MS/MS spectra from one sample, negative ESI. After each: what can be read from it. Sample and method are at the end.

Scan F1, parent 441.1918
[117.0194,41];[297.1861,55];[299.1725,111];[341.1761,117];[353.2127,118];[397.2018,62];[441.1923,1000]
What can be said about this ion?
Peaks explained: 397.2018 C24H29O5-, 353.2127 C23H29O3-, 341.1761 C21H25O4-, 297.1861 C20H25O2-. The ion is C25H29O7-.

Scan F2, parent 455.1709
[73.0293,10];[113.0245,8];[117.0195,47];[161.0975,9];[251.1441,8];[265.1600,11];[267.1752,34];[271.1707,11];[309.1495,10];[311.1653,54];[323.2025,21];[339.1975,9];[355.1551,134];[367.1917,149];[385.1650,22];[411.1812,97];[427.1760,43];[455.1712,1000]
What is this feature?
Fragments: 411.1812 C24H27O6-, 367.1917 C23H27O4-, 355.1551 C21H23O5-, 311.1653 C20H23O3-. The ion is C25H27O8-.

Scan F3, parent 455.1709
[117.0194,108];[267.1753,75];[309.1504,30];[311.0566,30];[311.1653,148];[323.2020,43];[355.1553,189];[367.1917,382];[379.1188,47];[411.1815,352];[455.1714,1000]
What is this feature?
Assigned ions: 411.1815 C24H27O6-, 367.1917 C23H27O4-, 355.1553 C21H23O5-. The ion is C25H27O8-.

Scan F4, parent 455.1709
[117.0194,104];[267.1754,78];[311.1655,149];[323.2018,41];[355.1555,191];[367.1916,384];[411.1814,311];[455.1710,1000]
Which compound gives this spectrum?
Peaks explained: 411.1814 C24H27O6-, 367.1916 C23H27O4-, 355.1555 C21H23O5-, 311.1655 C20H23O3-. The ion is C25H27O8-.

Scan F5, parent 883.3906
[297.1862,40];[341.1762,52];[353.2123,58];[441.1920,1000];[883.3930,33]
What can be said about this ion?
Fragments: 441.1920 C25H29O7-, 353.2123 C23H29O3-, 341.1762 C21H25O4-, 297.1862 C20H25O2-. The ion is C50H59O14-.

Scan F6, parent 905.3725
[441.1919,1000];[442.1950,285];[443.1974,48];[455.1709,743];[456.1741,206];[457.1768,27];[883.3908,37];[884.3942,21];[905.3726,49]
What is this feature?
The ion is C50H58NaO14-. This ion alone may not settle the call.

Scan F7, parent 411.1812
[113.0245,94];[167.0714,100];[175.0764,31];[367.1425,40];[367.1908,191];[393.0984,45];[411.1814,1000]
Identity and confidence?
Assigned ions: 367.1908 C23H27O4-, 175.0764 C11H11O2-, 167.0714 C9H11O3-, 113.0245 C5H5O3-. The ion is C24H27O6-. Possibly formed in the source.

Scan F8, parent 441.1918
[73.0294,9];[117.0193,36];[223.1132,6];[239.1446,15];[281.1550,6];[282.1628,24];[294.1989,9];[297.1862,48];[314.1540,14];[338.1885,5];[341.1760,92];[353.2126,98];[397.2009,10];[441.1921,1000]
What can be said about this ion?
Fragments: 353.2126 C23H29O3-, 341.1760 C21H25O4-. The ion is C25H29O7-.

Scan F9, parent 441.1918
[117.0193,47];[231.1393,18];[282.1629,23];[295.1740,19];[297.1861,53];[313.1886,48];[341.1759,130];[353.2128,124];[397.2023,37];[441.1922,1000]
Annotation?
Main product ions: 353.2128 C23H29O3-, 341.1759 C21H25O4-, 297.1861 C20H25O2-, 117.0193 C4H5O4-. The ion is C25H29O7-.

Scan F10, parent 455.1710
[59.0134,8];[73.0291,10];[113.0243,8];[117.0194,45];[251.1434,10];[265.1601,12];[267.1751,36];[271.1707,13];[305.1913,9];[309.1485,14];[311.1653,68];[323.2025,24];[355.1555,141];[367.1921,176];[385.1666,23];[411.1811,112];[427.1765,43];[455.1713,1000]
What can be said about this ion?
Fragments: 367.1921 C23H27O4-, 355.1555 C21H23O5-. The ion is C25H27O8-.

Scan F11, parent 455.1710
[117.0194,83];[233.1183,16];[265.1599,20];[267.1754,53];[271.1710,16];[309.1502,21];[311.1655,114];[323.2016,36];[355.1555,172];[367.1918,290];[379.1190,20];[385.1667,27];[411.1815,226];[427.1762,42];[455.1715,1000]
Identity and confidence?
Fragments: 411.1815 C24H27O6-, 367.1918 C23H27O4-, 355.1555 C21H23O5-, 311.1655 C20H23O3-. The ion is C25H27O8-. Class: Furopyrans.

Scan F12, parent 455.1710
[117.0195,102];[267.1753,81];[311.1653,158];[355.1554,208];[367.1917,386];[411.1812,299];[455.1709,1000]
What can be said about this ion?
Main product ions: 411.1812 C24H27O6-, 367.1917 C23H27O4-, 355.1554 C21H23O5-. The ion is C25H27O8-.

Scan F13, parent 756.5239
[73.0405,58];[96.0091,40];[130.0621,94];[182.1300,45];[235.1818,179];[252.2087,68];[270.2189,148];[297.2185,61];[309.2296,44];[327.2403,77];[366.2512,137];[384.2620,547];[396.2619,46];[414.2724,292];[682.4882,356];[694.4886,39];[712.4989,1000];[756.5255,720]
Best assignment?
Main product ions: 712.4989 C35H66N7O8-, 682.4882 C34H64N7O7-, 414.2724 C19H36N5O5-, 384.2620 C18H34N5O4-. The ion is C37H70N7O9-.

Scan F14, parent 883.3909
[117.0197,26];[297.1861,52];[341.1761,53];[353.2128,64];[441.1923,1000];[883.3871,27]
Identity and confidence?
Fragment formulas: 441.1923 C25H29O7-, 353.2128 C23H29O3-. The ion is C50H59O14-.

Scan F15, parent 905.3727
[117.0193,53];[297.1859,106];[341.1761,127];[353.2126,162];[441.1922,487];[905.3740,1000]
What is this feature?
The ion is C50H58NaO14-. This ion alone may not settle the call.

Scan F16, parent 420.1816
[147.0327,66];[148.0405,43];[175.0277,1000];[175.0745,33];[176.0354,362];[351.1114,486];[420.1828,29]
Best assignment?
Peaks explained: 176.0354 C9H6NO3-, 148.0405 C8H6NO2-. Ion C25H26NO5-, likely [M-H]- of C25H27NO5; structure open.

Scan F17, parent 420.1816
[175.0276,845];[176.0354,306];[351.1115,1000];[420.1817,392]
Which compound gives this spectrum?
Ion C25H26NO5-, likely [M-H]- of C25H27NO5; structure open.

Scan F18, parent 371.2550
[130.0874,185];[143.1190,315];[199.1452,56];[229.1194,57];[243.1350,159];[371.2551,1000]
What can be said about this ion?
Peaks explained: 143.1190 C7H15N2O-, 130.0874 C6H12NO2-. Ion C19H35N2O5-, likely [M-H]- of C19H36N2O5; structure open.

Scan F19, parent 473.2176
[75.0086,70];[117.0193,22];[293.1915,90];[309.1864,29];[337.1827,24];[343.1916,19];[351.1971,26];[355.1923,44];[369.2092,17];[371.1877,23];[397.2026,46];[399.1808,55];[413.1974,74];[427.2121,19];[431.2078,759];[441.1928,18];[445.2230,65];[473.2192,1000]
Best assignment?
Fragments: 431.2078 C24H31O7-, 293.1915 C21H25O-. The ion is C26H33O8-.

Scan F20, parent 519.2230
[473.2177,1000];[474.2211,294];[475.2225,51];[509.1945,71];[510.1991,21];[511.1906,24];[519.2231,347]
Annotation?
The ion is C27H35O10-.
